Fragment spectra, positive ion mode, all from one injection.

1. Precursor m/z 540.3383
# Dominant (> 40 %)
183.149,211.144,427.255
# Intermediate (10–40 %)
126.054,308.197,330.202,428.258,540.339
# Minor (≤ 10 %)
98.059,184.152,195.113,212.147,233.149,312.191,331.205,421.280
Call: C26H46N5O7+; most likely C26H45N5O7 as [M+H]+. No structure assigned. Likely class: Polypeptides. Confidence 0.98. Retention time: 284 s.
Peak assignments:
540.339: C26H46N5O7+ precursor
421.280: C22H37N4O4+
312.191: C15H26N3O4+
308.197: C16H26N3O3+
233.149: C10H21N2O4+
211.144: C11H19N2O2+
195.113: C10H15N2O2+
183.149: C10H19N2O+
126.054: C6H8NO2+
98.059: C5H8NO+
Candidates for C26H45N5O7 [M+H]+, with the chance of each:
CCC(C)C(N)C(=O)N1CCCC1C(=O)N1CCCC1C(=O)NC(CC(C)C)C(=O)NC(C(=O)O)C(C)O, p=46%
CCC(C)C(N)C(=O)N1CCCC1C(=O)N1CCCC1C(=O)NC(C(=O)NC(C(=O)O)C(C)O)C(C)CC (in silico), p=4%
CC(C)CC(N)C(=O)N1CCCC1C(=O)N1CCCC1C(=O)NC(CC(C)C)C(=O)NC(C(=O)O)C(C)O (in silico), p=3%
other, p=47%

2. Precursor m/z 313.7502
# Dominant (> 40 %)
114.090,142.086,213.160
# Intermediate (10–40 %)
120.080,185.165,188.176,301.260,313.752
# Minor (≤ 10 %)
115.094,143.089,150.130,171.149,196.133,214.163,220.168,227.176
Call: No confident match or formula. Retention time: 287 s.

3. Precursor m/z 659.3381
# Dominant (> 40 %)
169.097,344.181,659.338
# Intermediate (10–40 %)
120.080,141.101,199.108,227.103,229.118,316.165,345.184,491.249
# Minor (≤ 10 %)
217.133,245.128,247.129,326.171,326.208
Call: C32H47N6O9+; most likely C32H46N6O9 as [M+H]+. No structure assigned. Likely class: Carboxylic acids and derivatives. Confidence 1.00. Retention time: 313 s.
Peak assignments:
659.338: C32H47N6O9+ precursor
245.128: C14H17N2O2+
217.133: C13H17N2O+
199.108: C9H15N2O3+
169.097: C8H13N2O2+
141.101: C7H13N2O+
Candidates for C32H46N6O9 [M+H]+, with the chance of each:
CC(N)C(=O)N1CCCC1C(=O)NC(Cc1ccccc1)C(=O)N1CCCC1C(=O)NC(CCC(=O)O)C(=O)NC(C(=O)O)C(C)C (in silico), p=23%
other, p=77%

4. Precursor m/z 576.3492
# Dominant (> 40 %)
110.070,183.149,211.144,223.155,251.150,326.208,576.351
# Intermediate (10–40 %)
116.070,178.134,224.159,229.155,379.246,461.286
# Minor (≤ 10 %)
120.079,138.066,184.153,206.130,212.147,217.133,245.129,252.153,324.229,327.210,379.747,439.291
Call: C28H46N7O6+; most likely C28H45N7O6 as [M+H]+. No structure assigned. Likely class: Polypeptides. Confidence 0.99. Retention time: 280 s.
Peak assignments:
576.351: C28H46N7O6+ precursor
217.133: C13H17N2O+
211.144: C11H19N2O2+
183.149: C10H19N2O+
138.066: C6H8N3O+
116.070: C5H10NO2+
110.070: C5H8N3+
Candidates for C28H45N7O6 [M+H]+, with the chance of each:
CC(C)CC(NC(=O)C1CCCN1C(=O)C(CC(C)C)NC(=O)C(N)Cc1cnc[nH]1)C(=O)N1CCCC1C(=O)O, p=13%
CCC(C)C(NC(=O)C1CCCN1C(=O)C(NC(=O)C(N)Cc1cnc[nH]1)C(C)CC)C(=O)N1CCCC1C(=O)O (in silico), p=4%
CCC(C)C(NC(=O)C(N)Cc1cnc[nH]1)C(=O)N1CCCC1C(=O)NC(CC(C)C)C(=O)N1CCCC1C(=O)O (in silico), p=3%
other, p=80%

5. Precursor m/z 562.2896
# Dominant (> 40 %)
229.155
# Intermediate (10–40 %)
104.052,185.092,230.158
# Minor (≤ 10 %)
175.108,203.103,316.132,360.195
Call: C24H44N5O8S+; most likely C24H43N5O8S as [M+H]+. No structure assigned. Confidence 0.91. Retention time: 289 s.
Peak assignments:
316.132: C13H22N3O4S+
229.155: C11H21N2O3+
203.103: C8H15N2O4+
185.092: C8H13N2O3+
175.108: C7H15N2O3+
104.052: C4H10NS+

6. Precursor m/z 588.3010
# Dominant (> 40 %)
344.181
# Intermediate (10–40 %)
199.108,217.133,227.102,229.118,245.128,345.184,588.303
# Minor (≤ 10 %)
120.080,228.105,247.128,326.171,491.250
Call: C29H42N5O8+; most likely C29H41N5O8 as [M+H]+. No structure assigned. Likely class: Polypeptides. Confidence 0.99. Retention time: 310 s.
Peak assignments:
588.303: C29H42N5O8+ precursor
491.250: C24H35N4O7+ (C5H7NO lost)
247.128: C10H19N2O5+
245.128: C14H17N2O2+
229.118: C10H17N2O4+
227.102: C10H15N2O4+
217.133: C13H17N2O+
199.108: C9H15N2O3+
Candidates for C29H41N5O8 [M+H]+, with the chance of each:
CC(C)C(NC(=O)C(CCC(=O)O)NC(=O)C1CCCN1C(=O)C(Cc1ccccc1)NC(=O)C1CCCN1)C(=O)O (in silico), p=18%
CC(C)C(NC(=O)C(CCC(=O)O)NC(=O)C1CCCN1C(=O)C1CCCN1C(=O)C(N)Cc1ccccc1)C(=O)O (in silico), p=3%
other, p=79%

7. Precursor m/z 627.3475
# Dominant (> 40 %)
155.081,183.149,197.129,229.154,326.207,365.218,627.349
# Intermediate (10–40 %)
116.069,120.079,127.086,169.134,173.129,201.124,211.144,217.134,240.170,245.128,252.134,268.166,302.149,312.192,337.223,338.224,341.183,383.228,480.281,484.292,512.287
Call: C32H47N6O7+; most likely C32H46N6O7 as [M+H]+. No structure assigned. Likely class: Polypeptides. Confidence 0.98. Retention time: 325 s.
Peak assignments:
627.349: C32H47N6O7+ precursor
512.287: C27H38N5O5+
252.134: C12H18N3O3+
240.170: C12H22N3O2+
229.154: C11H21N2O3+
217.134: C13H17N2O+
211.144: C11H19N2O2+
201.124: C9H17N2O3+
197.129: C10H17N2O2+
183.149: C10H19N2O+
173.129: C8H17N2O2+
169.134: C9H17N2O+
155.081: C7H11N2O2+
127.086: C6H11N2O+
116.069: C5H10NO2+
Candidates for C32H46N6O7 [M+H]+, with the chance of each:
Isoleucine, L-prolyl-phenylalanyl-prolylglycyl-prolyl-, CCC(C)C(NC(=O)C1CCCN1C(=O)CNC(=O)C1CCCN1C(=O)C(Cc1ccccc1)NC(=O)C1CCCN1)C(=O)O, p=20%
CC(C)CC(NC(=O)C1CCCN1C(=O)CNC(=O)C1CCCN1C(=O)C(N)Cc1ccccc1)C(=O)N1CCCC1C(=O)O (in silico), p=4%
other, p=76%

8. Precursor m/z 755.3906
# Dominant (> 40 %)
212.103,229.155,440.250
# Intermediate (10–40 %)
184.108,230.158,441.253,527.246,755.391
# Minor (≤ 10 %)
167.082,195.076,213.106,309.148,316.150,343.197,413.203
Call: C33H55N8O12+; most likely C33H54N8O12 as [M+H]+. No structure assigned. Confidence 0.97. Retention time: 298 s.
Peak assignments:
755.391: C33H55N8O12+ precursor
229.155: C11H21N2O3+
212.103: C9H14N3O3+
195.076: C9H11N2O3+
184.108: C8H14N3O2+
167.082: C8H11N2O2+

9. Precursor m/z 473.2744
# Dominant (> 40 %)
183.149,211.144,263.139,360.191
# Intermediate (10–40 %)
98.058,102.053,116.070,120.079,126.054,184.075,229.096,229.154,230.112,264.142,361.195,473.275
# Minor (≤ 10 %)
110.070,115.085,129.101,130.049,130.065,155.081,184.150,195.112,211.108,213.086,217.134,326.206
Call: C25H37N4O5+; most likely C25H36N4O5 as [M+H]+. No structure assigned. Likely class: Polypeptides. Confidence 0.94. Retention time: 316 s.
Peak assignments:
473.275: C25H37N4O5+ precursor
230.112: C9H16N3O4+
229.154: C11H21N2O3+
229.096: C13H13N2O2+
217.134: C13H17N2O+
213.086: C9H13N2O4+
211.144: C11H19N2O2+
195.112: C10H15N2O2+
184.075: C12H10NO+
183.149: C10H19N2O+
155.081: C7H11N2O2+
130.065: C9H8N+
130.049: C5H8NO3+
129.101: C6H13N2O+
126.054: C6H8NO2+
116.070: C5H10NO2+
115.085: C5H11N2O+
110.070: C5H8N3+
102.053: C4H8NO2+
Candidates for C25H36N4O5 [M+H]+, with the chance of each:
CCC(C)C(N)C(=O)N1CCCC1C(=O)N1CCCC1C(=O)NC(Cc1ccccc1)C(=O)O (in silico), p=6%
CC(C)CC(N)C(=O)N1CCCC1C(=O)N1CCCC1C(=O)NC(Cc1ccccc1)C(=O)O (in silico), p=5%
other, p=89%

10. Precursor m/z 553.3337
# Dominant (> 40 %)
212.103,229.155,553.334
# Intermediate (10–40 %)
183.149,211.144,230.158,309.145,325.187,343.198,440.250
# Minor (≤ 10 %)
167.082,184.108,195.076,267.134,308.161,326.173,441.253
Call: C26H45N6O7+; most likely C26H44N6O7 as [M+H]+. No structure assigned. Confidence 1.00. Retention time: 287 s.
Peak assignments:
553.334: C26H45N6O7+ precursor
326.173: C15H24N3O5+
325.187: C15H25N4O4+
309.145: C15H21N2O5+
308.161: C15H22N3O4+
229.155: C11H21N2O3+
212.103: C9H14N3O3+
211.144: C11H19N2O2+
195.076: C9H11N2O3+
184.108: C8H14N3O2+
183.149: C10H19N2O+
167.082: C8H11N2O2+

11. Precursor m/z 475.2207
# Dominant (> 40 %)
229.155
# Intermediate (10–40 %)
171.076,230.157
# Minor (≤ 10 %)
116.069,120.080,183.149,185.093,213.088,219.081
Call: Composition C20H35N4O7S+; not identified further. Confidence 1.00. Retention time: 291 s.
Peak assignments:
185.093: C8H13N2O3+
183.149: C10H19N2O+
171.076: C7H11N2O3+
116.069: C5H10NO2+

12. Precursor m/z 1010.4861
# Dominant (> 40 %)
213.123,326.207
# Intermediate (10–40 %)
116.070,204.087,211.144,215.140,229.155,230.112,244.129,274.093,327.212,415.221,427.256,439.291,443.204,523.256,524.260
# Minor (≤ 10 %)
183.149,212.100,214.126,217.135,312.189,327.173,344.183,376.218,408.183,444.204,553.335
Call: No confident match or formula. Retention time: 313 s.

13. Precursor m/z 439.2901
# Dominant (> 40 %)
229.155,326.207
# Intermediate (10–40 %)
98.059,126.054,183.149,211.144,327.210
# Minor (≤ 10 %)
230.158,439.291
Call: C22H39N4O5+; most likely C22H38N4O5 as [M+H]+. No structure assigned. Likely class: Polypeptides. Confidence 0.99. Retention time: 303 s.
Peak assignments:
439.291: C22H39N4O5+ precursor
229.155: C11H21N2O3+
211.144: C11H19N2O2+
183.149: C10H19N2O+
126.054: C6H8NO2+
98.059: C5H8NO+
Candidates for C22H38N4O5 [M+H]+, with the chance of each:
CC(C)CC(N)C(=O)N1CCCC1C(=O)N1CCCC1C(=O)NC(CC(C)C)C(=O)O, p=9%
CCC(C)C(N)C(=O)N1CCCC1C(=O)N1CCCC1C(=O)NC(CC(C)C)C(=O)O (in silico), p=7%
CCC(C)C(NC(=O)C1CCCN1C(=O)C1CCCN1C(=O)C(N)CC(C)C)C(=O)O (in silico), p=4%
CCC(C)C(N)C(=O)N1CCCC1C(=O)N1CCCC1C(=O)NC(C(=O)O)C(C)CC (in silico), p=4%
other, p=76%

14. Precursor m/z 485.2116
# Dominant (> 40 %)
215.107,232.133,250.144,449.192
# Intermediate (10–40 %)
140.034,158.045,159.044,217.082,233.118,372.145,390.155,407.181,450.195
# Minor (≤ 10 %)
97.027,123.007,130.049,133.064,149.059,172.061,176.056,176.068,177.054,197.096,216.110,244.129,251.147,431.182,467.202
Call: C22H33N2O10+; most likely C22H32N2O10 as [M+H]+. No structure assigned. Likely class: Carboxylic acids and derivatives. Confidence 0.99. Retention time: 326 s.
Peak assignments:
467.202: C22H31N2O9+ (H2O lost)
449.192: C22H29N2O8+ (2 H2O lost)
431.182: C22H27N2O7+ (3 H2O lost)
407.181: C20H27N2O7+ (C2H6O3 lost)
390.155: C20H24NO7+ (C2H9NO3 lost)
372.145: C20H22NO6+
250.144: C14H20NO3+
233.118: C14H17O3+
232.133: C14H18NO2+
215.107: C14H15O2+
197.096: C14H13O+
177.054: C10H9O3+
176.068: C10H10NO2+
176.056: C6H10NO5+
172.061: C7H10NO4+
159.044: C10H7O2+
158.045: C6H8NO4+
149.059: C9H9O2+
140.034: C6H6NO3+
133.064: C9H9O+
130.049: C5H8NO3+
97.027: C5H5O2+
Candidates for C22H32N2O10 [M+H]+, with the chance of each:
CC(=O)NC(CC(=O)O)C(O)C(O)C(=O)NC(CC(C)C)C(O)Cc1cccc(O)c1C(=O)O (in silico), p=18%
other, p=82%

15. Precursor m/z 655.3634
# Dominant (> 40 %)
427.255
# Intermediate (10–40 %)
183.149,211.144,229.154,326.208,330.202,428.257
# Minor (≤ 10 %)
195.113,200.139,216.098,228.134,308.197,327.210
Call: C30H51N6O10+; most likely C30H50N6O10 as [M+H]+. No structure assigned. Likely class: Polypeptides. Confidence 0.96. Retention time: 305 s.
Peak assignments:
229.154: C11H21N2O3+
216.098: C8H14N3O4+
211.144: C11H19N2O2+
200.139: C9H18N3O2+
195.113: C10H15N2O2+
183.149: C10H19N2O+

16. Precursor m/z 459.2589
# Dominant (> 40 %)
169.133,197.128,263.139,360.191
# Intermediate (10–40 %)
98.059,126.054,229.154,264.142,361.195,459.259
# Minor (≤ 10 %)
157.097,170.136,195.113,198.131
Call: C24H35N4O5+; most likely C24H34N4O5 as [M+H]+. No structure assigned. Likely class: Polypeptides. Confidence 1.00. Retention time: 289 s.
Peak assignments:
459.259: C24H35N4O5+ precursor
360.191: C19H26N3O4+ (C5H9NO lost)
229.154: C11H21N2O3+
197.128: C10H17N2O2+
195.113: C10H15N2O2+
169.133: C9H17N2O+
157.097: C7H13N2O2+
126.054: C6H8NO2+
98.059: C5H8NO+
Candidates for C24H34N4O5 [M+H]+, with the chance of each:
CC(C)C(N)C(=O)N1CCCC1C(=O)N1CCCC1C(=O)NC(Cc1ccccc1)C(=O)O (in silico), p=23%
other, p=77%

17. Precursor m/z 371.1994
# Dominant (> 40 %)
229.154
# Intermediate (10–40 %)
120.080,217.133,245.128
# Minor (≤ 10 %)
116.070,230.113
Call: No annotation. Retention time: 305 s.

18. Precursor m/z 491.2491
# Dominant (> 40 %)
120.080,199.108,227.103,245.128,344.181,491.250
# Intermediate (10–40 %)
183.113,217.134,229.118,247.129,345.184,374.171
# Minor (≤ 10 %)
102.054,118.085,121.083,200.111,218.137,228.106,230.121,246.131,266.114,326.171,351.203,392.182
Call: C24H35N4O7+; most likely C24H34N4O7 as [M+H]+. No structure assigned. Likely class: Polypeptides. Confidence 0.98. Retention time: 292 s.
Peak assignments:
491.250: C24H35N4O7+ precursor
392.182: C19H26N3O6+ (C5H9NO lost)
374.171: C19H24N3O5+
229.118: C10H17N2O4+
227.103: C10H15N2O4+
217.134: C13H17N2O+
199.108: C9H15N2O3+
183.113: C9H15N2O2+
118.085: C5H12NO2+
102.054: C4H8NO2+
Candidates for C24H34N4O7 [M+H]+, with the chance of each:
CC(C)C(NC(=O)C(CCC(=O)O)NC(=O)C1CCCN1C(=O)C(N)Cc1ccccc1)C(=O)O (in silico), p=23%
other, p=77%

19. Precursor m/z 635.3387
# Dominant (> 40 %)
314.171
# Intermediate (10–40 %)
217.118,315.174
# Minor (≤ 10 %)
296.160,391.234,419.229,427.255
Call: C30H47N6O9+; most likely C30H46N6O9 as [M+H]+. No structure assigned. Likely class: Polypeptides. Confidence 0.92. Retention time: 283 s.
Candidates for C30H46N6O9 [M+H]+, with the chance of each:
CC(C)CC(NC(=O)C1CCCN1C(=O)C1CCC(=O)N1)C(=O)N1CCCC1C(=O)N1CCCC1C(=O)NC(C(=O)O)C(C)O (in silico), p=13%
CCC(C)C(NC(=O)C1CCCN1C(=O)C1CCC(=O)N1)C(=O)N1CCCC1C(=O)N1CCCC1C(=O)NC(C(=O)O)C(C)O (in silico), p=3%
other, p=84%

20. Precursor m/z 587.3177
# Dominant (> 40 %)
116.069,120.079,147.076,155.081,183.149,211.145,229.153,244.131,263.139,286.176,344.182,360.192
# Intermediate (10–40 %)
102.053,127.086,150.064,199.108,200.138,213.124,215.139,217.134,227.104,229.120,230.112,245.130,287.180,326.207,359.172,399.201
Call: C29H43N6O7+; most likely C29H42N6O7 as [M+H]+. No structure assigned. Likely class: Polypeptides. Confidence 0.92. Retention time: 325 s.
Peak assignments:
359.172: C18H23N4O4+
245.130: C19H17+
244.131: C15H18NO2+
230.112: C9H16N3O4+
229.153: C11H21N2O3+
217.134: C13H17N2O+
200.138: C9H18N3O2+
183.149: C10H19N2O+
155.081: C7H11N2O2+
147.076: C5H11N2O3+
127.086: C6H11N2O+
116.069: C5H10NO2+
Candidates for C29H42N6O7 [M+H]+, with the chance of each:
CC(C)CC(NC(=O)C1CCCN1C(=O)C(Cc1ccccc1)NC(=O)C1CCCN1C(=O)CN)C(=O)NCC(=O)O (in silico), p=9%
CCC(C)C(NC(=O)C1CCCN1C(=O)C(Cc1ccccc1)NC(=O)C1CCCN1C(=O)CN)C(=O)NCC(=O)O (in silico), p=3%
other, p=88%

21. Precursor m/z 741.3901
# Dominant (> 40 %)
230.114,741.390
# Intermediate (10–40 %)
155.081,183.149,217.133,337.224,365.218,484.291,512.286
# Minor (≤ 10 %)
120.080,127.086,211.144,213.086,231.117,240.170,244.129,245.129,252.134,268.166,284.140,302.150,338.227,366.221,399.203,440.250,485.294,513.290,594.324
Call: C36H53N8O9+; most likely C36H52N8O9 as [M+H]+. No structure assigned. Confidence 0.99. Retention time: 300 s.
Peak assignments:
741.390: C36H53N8O9+ precursor
240.170: C12H22N3O2+
217.133: C13H17N2O+
211.144: C11H19N2O2+
183.149: C10H19N2O+
155.081: C7H11N2O2+
127.086: C6H11N2O+
Candidates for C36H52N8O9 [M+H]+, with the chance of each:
CCC(C)C(NC(=O)C1CCCN1C(=O)CNC(=O)C1CCCN1C(=O)C(N)Cc1ccccc1)C(=O)N1CCCC1C(=O)NC(CC(N)=O)C(=O)O, p=48%
other, p=52%

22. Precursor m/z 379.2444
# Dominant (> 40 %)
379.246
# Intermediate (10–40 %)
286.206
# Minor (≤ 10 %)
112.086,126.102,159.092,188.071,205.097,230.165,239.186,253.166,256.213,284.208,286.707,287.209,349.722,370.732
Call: No annotation. Retention time: 281 s.

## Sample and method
Sample origin: Photorhabdus or Xenorhabdus
Instrument: impact
Preparation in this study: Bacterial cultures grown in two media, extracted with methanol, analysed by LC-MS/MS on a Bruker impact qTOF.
Material: bacterial culture extract
Method: Bruker impact qTOF LC-MS/MS
Extract: methanol
Project: PhotoXeno Thai screen
